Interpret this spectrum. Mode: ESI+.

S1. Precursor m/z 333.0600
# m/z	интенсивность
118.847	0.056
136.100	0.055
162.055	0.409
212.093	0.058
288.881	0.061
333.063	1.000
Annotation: Not annotated. It comes off at 240 s.

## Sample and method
Organism or sample type: Mus musculus
Acquired on: Q Exactive
Material: ileum
Extract: methanol-water (1:1)
Method: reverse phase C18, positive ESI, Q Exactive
Dataset: ABX 3D Mouse Plates 1-16
